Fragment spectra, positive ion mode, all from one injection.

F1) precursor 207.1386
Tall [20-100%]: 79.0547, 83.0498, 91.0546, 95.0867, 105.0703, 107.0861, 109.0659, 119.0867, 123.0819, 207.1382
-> The ion is C13H19O2+.
Peak formulas, by exact mass: 79.0547: C6H7+; 83.0498: C5H7O+; 91.0546: C7H7+; 95.0867: C7H11+; 105.0703: C8H9+; 107.0861: C8H11+; 109.0659: C7H9O+; 119.0867: C9H11+; 123.0819: C8H11O+; 207.1382: C13H19O2+ precursor

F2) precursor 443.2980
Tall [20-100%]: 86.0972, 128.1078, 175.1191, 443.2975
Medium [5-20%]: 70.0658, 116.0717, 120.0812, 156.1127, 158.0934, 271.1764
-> Likely formula C20H38N6O5 ([M+H]+, ion C20H39N6O5+).
Candidates for C20H38N6O5 [M+H]+, with the chance of each: 0.30 Leupeptin acid, CC(=O)NC(CC(C)C)C(=O)NC(CC(C)C)C(=O)NC(CCCN=C(N)N)C(=O)O; 0.70 something else
Peak formulas, by exact mass: 70.0658: C4H8N+; 86.0972: C5H12N+; 116.0717: C5H10NO2+; 120.0812: C8H10N+; 128.1078: C7H14NO+; 158.0934: C6H12N3O2+; 175.1191: C6H15N4O2+; 271.1764: C12H23N4O3+; 443.2975: C20H39N6O5+ precursor

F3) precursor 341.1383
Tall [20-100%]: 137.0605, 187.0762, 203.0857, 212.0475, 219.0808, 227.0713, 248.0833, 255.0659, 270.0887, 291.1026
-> The ion is C20H21O5+.
Peak formulas, by exact mass: 137.0605: C8H9O2+; 187.0762: C12H11O2+; 203.0857: C16H11+; 212.0475: C13H8O3+•; 219.0808: C16H11O+; 227.0713: C14H11O3+; 248.0833: C17H12O2+•; 255.0659: C15H11O4+; 270.0887: C16H14O4+•; 291.1026: C19H15O3+

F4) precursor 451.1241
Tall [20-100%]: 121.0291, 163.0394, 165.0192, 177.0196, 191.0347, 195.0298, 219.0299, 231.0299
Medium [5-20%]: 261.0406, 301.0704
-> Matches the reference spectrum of 2-(3,4-dihydroxyphenyl)-5,7-dihydroxy-6-[3,4,5-trihydroxy-6-(hydroxymethyl)oxan-2-yl]-2,3-dihydrochromen-4-one. Formula C21H22O11, ion [M+H]+, structure O=C1CC(c2ccc(O)c(O)c2)Oc2cc(O)c(C3OC(CO)C(O)C(O)C3O)c(O)c21. Belongs to Flavonoids.
Peak formulas, by exact mass: 121.0291: C7H5O2+; 163.0394: C9H7O3+; 165.0192: C8H5O4+; 177.0196: C9H5O4+; 191.0347: C10H7O4+; 195.0298: C9H7O5+; 219.0299: C11H7O5+; 231.0299: C12H7O5+; 261.0406: C13H9O6+; 301.0704: C16H13O6+

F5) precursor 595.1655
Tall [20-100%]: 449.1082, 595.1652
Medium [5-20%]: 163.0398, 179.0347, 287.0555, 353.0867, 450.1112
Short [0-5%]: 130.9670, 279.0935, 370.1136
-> The ion is C27H31O15+. Class: Flavonoids.
Peak formulas, by exact mass: 163.0398: C9H7O3+; 179.0347: C9H7O4+; 287.0555: C15H11O6+; 353.0867: C16H17O9+; 449.1082: C21H21O11+; 595.1652: C27H31O15+ precursor

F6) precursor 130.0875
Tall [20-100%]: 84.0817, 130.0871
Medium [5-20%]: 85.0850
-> Likely formula C6H11NO2 ([M+H]+, ion C6H12NO2+). Class: Carboxylic acids and derivatives.
Candidates for C6H11NO2 [M+H]+, with the chance of each: 0.22 Pipecolic acid, O=C(O)C1CCCCN1; 0.06 cycloleucine, NC1(C(=O)O)CCCC1; 0.03 4-Methyl-2-pyroolidine carboxylic acid, CC1CNC(C(=O)O)C1; 0.69 something else
Peak formulas, by exact mass: 84.0817: C5H10N+; 130.0871: C6H12NO2+ precursor

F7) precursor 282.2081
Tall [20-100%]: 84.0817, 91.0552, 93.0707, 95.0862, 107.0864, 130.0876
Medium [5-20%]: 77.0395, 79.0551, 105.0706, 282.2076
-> Level 3: related to the [M+H]+ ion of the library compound, CCCCCCCCCC(=O)N=C(C(=O)O)C(C)C, with +C (+12.0000 Da). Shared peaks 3, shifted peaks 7. Ion C16H28NO3+, neutral C16H27NO3. The formula is firmer than the structure.
Peak formulas, by exact mass: 79.0551: C6H7+; 84.0817: C5H10N+; 91.0552: C7H7+; 93.0707: C7H9+; 95.0862: C7H11+; 105.0706: C8H9+; 107.0864: C8H11+; 130.0876: C6H12NO2+; 282.2076: C16H28NO3+ precursor

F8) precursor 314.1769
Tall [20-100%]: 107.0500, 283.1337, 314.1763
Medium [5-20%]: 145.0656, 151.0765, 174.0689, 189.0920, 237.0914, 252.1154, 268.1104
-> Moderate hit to Armepavine, COc1cc2c(cc1OC)C(Cc1ccc(O)cc1)N(C)CC2; C19H23NO3 as [M+H]+. The formula is firmer than the structure. Compound class: Isoquinolines and derivatives.
Peak formulas, by exact mass: 107.0500: C7H7O+; 145.0656: C10H9O+; 151.0765: C9H11O2+; 189.0920: C12H13O2+; 237.0914: C16H13O2+; 252.1154: C17H16O2+•; 268.1104: C17H16O3+•; 283.1337: C18H19O3+; 314.1763: C19H24NO3+ precursor

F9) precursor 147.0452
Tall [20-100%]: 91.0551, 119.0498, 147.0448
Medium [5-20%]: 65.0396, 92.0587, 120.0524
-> The ion is C9H7O2+. Possibly formed in the source.
Peak formulas, by exact mass: 65.0396: C5H5+; 91.0551: C7H7+; 119.0498: C8H7O+; 147.0448: C9H7O2+ precursor

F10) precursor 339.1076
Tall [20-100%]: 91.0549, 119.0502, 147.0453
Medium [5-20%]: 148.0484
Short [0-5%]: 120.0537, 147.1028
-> Likely formula C16H18O8 ([M+H]+, ion C16H19O8+).
Peak formulas, by exact mass: 91.0549: C7H7+; 119.0502: C8H7O+; 147.0453: C9H7O2+

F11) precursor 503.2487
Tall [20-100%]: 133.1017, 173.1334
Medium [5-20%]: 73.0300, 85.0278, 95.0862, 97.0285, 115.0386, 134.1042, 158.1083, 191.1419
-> The ion is C24H39O11+.
Peak formulas, by exact mass: 73.0300: C3H5O2+; 85.0278: C4H5O2+; 95.0862: C7H11+; 97.0285: C5H5O2+; 115.0386: C5H7O3+; 133.1017: C10H13+; 173.1334: C13H17+

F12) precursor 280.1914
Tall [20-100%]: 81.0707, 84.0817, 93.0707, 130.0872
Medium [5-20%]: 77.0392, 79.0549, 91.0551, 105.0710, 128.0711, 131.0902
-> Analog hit: FA 10:2 amide of valine | [M+H]+ | delta +12.0000 | +C. 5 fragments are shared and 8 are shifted. That gives C16H25NO3 ([M+H]+). Treat the relationship as a lead only.
Peak formulas, by exact mass: 79.0549: C6H7+; 81.0707: C6H9+; 84.0817: C5H10N+; 91.0551: C7H7+; 93.0707: C7H9+; 105.0710: C8H9+; 128.0711: C6H10NO2+; 130.0872: C6H12NO2+

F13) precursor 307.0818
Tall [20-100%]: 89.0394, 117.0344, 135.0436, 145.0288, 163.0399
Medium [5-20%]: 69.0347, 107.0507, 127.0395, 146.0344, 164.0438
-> The ion is C15H15O7+.
Peak formulas, by exact mass: 69.0347: C4H5O+; 89.0394: C7H5+; 107.0507: C7H7O+; 117.0344: C8H5O+; 127.0395: C6H7O3+; 145.0288: C9H5O2+; 163.0399: C9H7O3+

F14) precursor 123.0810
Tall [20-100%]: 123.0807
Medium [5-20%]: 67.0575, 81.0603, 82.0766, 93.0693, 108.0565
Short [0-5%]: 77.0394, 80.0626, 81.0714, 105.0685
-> The ion is C8H11O+.
Peak formulas, by exact mass: 77.0394: C6H5+; 81.0714: C6H9+; 93.0693: C7H9+; 108.0565: C7H8O+•; 123.0807: C8H11O+ precursor

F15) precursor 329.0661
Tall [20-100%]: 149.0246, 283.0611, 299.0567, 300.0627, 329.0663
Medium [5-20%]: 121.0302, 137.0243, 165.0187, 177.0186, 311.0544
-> The ion is C17H13O7+.
Peak formulas, by exact mass: 121.0302: C7H5O2+; 137.0243: C7H5O3+; 149.0246: C8H5O3+; 165.0187: C8H5O4+; 177.0186: C9H5O4+; 283.0611: C16H11O5+; 299.0567: C16H11O6+; 300.0627: C16H12O6+•; 329.0663: C17H13O7+ precursor

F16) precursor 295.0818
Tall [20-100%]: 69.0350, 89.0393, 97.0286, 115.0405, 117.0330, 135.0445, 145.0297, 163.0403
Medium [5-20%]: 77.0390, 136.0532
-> The ion is C14H15O7+. Class: Cinnamic acids and derivatives.
Peak formulas, by exact mass: 69.0350: C4H5O+; 77.0390: C6H5+; 89.0393: C7H5+; 97.0286: C5H5O2+; 115.0405: C5H7O3+; 117.0330: C8H5O+; 135.0445: C8H7O2+; 145.0297: C9H5O2+; 163.0403: C9H7O3+

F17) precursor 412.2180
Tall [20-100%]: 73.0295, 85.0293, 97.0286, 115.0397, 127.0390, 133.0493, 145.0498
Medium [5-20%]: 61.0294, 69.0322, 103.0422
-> Formula C17H30O10, ion [M+NH4]+. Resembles 3-Hexenylvicianoside (CCC=CCCOC1OC(COC2OCC(O)C(O)C2O)C(O)C(O)C1O) but not peak for peak; possibly an isomer. Belongs to Lipids and lipid-like molecules / Fatty Acyls.
Peak formulas, by exact mass: 61.0294: C2H5O2+; 73.0295: C3H5O2+; 85.0293: C4H5O2+; 97.0286: C5H5O2+; 103.0422: C7H5N+•; 115.0397: C5H7O3+; 127.0390: C6H7O3+; 133.0493: C5H9O4+; 145.0498: C6H9O4+

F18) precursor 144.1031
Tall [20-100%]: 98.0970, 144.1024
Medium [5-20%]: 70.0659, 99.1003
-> The ion is C7H14NO2+.
Peak formulas, by exact mass: 70.0659: C4H8N+; 98.0970: C6H12N+; 144.1024: C7H14NO2+ precursor

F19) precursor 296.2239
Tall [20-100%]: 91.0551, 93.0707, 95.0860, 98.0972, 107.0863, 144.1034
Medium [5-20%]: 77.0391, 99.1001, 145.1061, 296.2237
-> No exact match. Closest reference: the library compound, CCCCCCCCCC(=O)N=C(C(=O)O)C(C)C ([M+H]+ 270.2064), shifted by +26.0157 (+C2H2). 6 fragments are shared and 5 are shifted. Formula C17H29NO3, [M+H]+. Likely change: C2H2 more (two carbons and a double bond). Treat the relationship as a lead only.
Peak formulas, by exact mass: 91.0551: C7H7+; 93.0707: C7H9+; 95.0860: C7H11+; 98.0972: C6H12N+; 107.0863: C8H11+; 144.1034: C7H14NO2+; 296.2237: C17H30NO3+ precursor

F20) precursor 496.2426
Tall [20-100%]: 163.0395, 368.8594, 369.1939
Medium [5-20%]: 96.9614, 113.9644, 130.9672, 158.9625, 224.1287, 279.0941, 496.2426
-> No confident match or formula.

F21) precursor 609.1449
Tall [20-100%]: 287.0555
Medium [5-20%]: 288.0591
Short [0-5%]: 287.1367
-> The ion is C27H29O16+. Class: Flavonoids.
Peak formulas, by exact mass: 287.0555: C15H11O6+

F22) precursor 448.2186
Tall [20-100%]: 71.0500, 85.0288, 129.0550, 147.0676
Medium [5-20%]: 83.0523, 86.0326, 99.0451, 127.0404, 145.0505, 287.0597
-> The ion is C20H34NO10+. Class: Organooxygen compounds.
Peak formulas, by exact mass: 71.0500: C4H7O+; 85.0288: C4H5O2+; 99.0451: C5H7O2+; 127.0404: C6H7O3+; 129.0550: C6H9O3+; 145.0505: C6H9O4+

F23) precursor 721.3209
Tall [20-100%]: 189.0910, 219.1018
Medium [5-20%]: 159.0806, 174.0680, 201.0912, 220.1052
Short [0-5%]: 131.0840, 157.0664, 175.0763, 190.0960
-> The ion is C40H49O12+. Class: Aryltetralin lignans.
Candidates for C20H24O6 [2M+H]+, with the chance of each: 0.30 Isolariciresinol, COc1cc(C2c3cc(O)c(OC)cc3CC(CO)C2CO)ccc1O; 0.70 something else
Peak formulas, by exact mass: 157.0664: C11H9O+; 159.0806: C11H11O+; 189.0910: C12H13O2+; 201.0912: C13H13O2+; 219.1018: C13H15O3+

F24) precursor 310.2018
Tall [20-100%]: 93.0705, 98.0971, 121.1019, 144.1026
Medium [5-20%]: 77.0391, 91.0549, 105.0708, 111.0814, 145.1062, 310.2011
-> The ion is C17H28NO4+. Class: Carboxylic acids and derivatives.
Peak formulas, by exact mass: 77.0391: C6H5+; 91.0549: C7H7+; 93.0705: C7H9+; 98.0971: C6H12N+; 105.0708: C8H9+; 111.0814: C7H11O+; 121.1019: C9H13+; 144.1026: C7H14NO2+; 310.2011: C17H28NO4+ precursor

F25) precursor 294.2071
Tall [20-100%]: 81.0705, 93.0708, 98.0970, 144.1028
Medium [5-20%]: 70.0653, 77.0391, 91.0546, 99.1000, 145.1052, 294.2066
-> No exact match. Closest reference: FA 10:2 amide of valine ([M+H]+ 268.1907), shifted by +26.0157 (+C2H2). 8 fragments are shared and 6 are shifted. So [M+H]+ of C17H27NO3. Reads as C2H2 more (two carbons and a double bond). The link is tentative.
Peak formulas, by exact mass: 81.0705: C6H9+; 91.0546: C7H7+; 93.0708: C7H9+; 98.0970: C6H12N+; 144.1028: C7H14NO2+; 294.2066: C17H28NO3+ precursor

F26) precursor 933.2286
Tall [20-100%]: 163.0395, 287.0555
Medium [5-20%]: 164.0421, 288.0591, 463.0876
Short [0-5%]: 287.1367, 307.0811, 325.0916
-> The ion is C42H45O24+. Class: Flavonoids.
Peak formulas, by exact mass: 163.0395: C9H7O3+; 287.0555: C15H11O6+; 307.0811: C15H15O7+; 325.0916: C15H17O8+; 463.0876: C21H19O12+

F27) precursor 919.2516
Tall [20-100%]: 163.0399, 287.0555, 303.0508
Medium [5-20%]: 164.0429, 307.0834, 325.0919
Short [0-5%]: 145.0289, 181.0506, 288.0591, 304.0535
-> The ion is C42H47O23+. Class: Flavonoids.
Peak formulas, by exact mass: 163.0399: C9H7O3+; 181.0506: C9H9O4+; 287.0555: C15H11O6+; 303.0508: C15H11O7+; 307.0834: C15H15O7+; 325.0919: C15H17O8+

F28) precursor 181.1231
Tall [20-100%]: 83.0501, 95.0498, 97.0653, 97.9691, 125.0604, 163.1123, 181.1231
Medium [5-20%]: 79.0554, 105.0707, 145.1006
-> The ion is C11H17O2+.
Peak formulas, by exact mass: 79.0554: C6H7+; 83.0501: C5H7O+; 95.0498: C6H7O+; 97.0653: C6H9O+; 105.0707: C8H9+; 125.0604: C7H9O2+; 163.1123: C11H15O+; 181.1231: C11H17O2+ precursor

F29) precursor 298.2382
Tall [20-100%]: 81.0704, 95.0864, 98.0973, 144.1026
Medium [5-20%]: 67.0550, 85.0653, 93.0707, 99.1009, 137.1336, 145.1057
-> Likely formula C17H31NO3 ([M+H]+, ion C17H32NO3+). Class: Carboxylic acids and derivatives.
Peak formulas, by exact mass: 67.0550: C5H7+; 81.0704: C6H9+; 85.0653: C5H9O+; 93.0707: C7H9+; 95.0864: C7H11+; 98.0973: C6H12N+; 137.1336: C10H17+; 144.1026: C7H14NO2+

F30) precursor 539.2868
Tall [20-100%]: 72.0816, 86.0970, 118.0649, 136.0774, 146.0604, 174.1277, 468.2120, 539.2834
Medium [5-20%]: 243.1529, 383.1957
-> Likely formula C29H38N4O6 ([M+H]+, ion C29H39N4O6+).
Candidates for C29H38N4O6 [M+H]+, with the chance of each: 0.10 CCC(C)C1NC(=O)C(NC(=O)C(N)C(C)C)C(c2ccccc2)Oc2ccc(cc2)CC(C(=O)O)NC1=O (in silico); 0.03 CC(C)CC1NC(=O)C(NC(=O)C(N)C(C)C)C(c2ccccc2)Oc2ccc(cc2)CC(C(=O)O)NC1=O (in silico); 0.87 something else
Peak formulas, by exact mass: 72.0816: C4H10N+; 86.0970: C5H12N+; 118.0649: C8H8N+; 136.0774: C8H10NO+; 146.0604: C9H8NO+; 174.1277: C12H16N+; 383.1957: C17H27N4O6+; 539.2834: C29H39N4O6+ precursor

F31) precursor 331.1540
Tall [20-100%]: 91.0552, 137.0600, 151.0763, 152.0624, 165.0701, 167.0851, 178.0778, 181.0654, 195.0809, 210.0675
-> The ion is C19H23O5+.
Peak formulas, by exact mass: 91.0552: C7H7+; 137.0600: C8H9O2+; 151.0763: C9H11O2+; 152.0624: C12H8+•; 165.0701: C13H9+; 178.0778: C14H10+•; 181.0654: C13H9O+; 195.0809: C14H11O+; 210.0675: C14H10O2+•

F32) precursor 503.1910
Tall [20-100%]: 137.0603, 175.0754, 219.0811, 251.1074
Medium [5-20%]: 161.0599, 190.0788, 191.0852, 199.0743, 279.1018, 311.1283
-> Level 2: Dehydrodiconiferyl alcohol 4-O-beta-D-glucopyranoside | C26H32O11 | [M+H-H2O]+ | COc1cc(C2Oc3c(OC)cc(C=CCO)cc3C2CO)ccc1OC1OC(CO)C(O)C(O)C1O A positional isomer or stereoisomer could give the same spectrum. Belongs to Phenylpropanoids and polyketides > 2-arylbenzofuran flavonoids.
Peak formulas, by exact mass: 137.0603: C8H9O2+; 161.0599: C10H9O2+; 175.0754: C11H11O2+; 191.0852: C15H11+; 219.0811: C16H11O+; 251.1074: C17H15O2+; 279.1018: C18H15O3+; 311.1283: C19H19O4+

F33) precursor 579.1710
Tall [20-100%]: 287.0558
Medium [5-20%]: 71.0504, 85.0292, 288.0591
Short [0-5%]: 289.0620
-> [M+H]+ of Kaempferitrin (C27H30O14); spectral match. C1(O)C(O)C(C)OC(Oc2cc(O)c3c(=O)c(OC4OC(C)C(O)C(O)C4O)c(-c4ccc(O)cc4)oc3c2)C1O Regioisomers cannot be ruled out by MS2. (Phenylpropanoids and polyketides > Flavonoids).
Peak formulas, by exact mass: 71.0504: C4H7O+; 85.0292: C4H5O2+; 287.0558: C15H11O6+

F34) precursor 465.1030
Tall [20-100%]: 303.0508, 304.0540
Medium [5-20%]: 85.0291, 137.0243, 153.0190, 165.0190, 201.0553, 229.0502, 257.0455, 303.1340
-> The ion is C21H21O12+. Class: Flavonoids.
Peak formulas, by exact mass: 85.0291: C4H5O2+; 137.0243: C7H5O3+; 153.0190: C7H5O4+; 165.0190: C8H5O4+; 201.0553: C12H9O3+; 229.0502: C13H9O4+; 257.0455: C14H9O5+; 303.0508: C15H11O7+

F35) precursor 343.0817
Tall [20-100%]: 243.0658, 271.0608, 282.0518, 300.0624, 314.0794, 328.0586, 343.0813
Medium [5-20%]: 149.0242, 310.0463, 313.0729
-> Best ion formula, uncertain: C18H15O7+.
Peak formulas, by exact mass: 149.0242: C8H5O3+; 243.0658: C14H11O4+; 271.0608: C15H11O5+; 282.0518: C16H10O5+•; 300.0624: C16H12O6+•; 313.0729: C17H13O6+; 314.0794: C17H14O6+•; 328.0586: C17H12O7+•; 343.0813: C18H15O7+ precursor

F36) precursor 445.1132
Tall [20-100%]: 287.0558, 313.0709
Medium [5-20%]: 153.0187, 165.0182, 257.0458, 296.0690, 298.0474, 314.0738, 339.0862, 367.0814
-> Likely formula C22H20O10 ([M+H]+, ion C22H21O10+).
Peak formulas, by exact mass: 153.0187: C7H5O4+; 165.0182: C8H5O4+; 257.0458: C14H9O5+; 287.0558: C15H11O6+; 296.0690: C17H12O5+•; 298.0474: C16H10O6+•; 313.0709: C17H13O6+; 339.0862: C19H15O6+; 367.0814: C20H15O7+

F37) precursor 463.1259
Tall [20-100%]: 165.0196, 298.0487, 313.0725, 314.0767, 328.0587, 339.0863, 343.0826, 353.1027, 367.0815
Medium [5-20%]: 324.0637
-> Tentative: Isoscoparin (C22H22O11, [M+H]+), COc1cc(-c2cc(=O)c3c(O)c(C4OC(CO)C(O)C(O)C4O)c(O)cc3o2)ccc1O, or a close isomer. Compound class: Flavonoids.
Peak formulas, by exact mass: 165.0196: C8H5O4+; 298.0487: C16H10O6+•; 313.0725: C17H13O6+; 324.0637: C18H12O6+•; 328.0587: C17H12O7+•; 339.0863: C19H15O6+; 343.0826: C18H15O7+; 353.1027: C20H17O6+; 367.0815: C20H15O7+

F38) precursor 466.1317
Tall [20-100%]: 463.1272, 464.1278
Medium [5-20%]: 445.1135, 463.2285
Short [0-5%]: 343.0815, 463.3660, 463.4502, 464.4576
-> Unassigned.
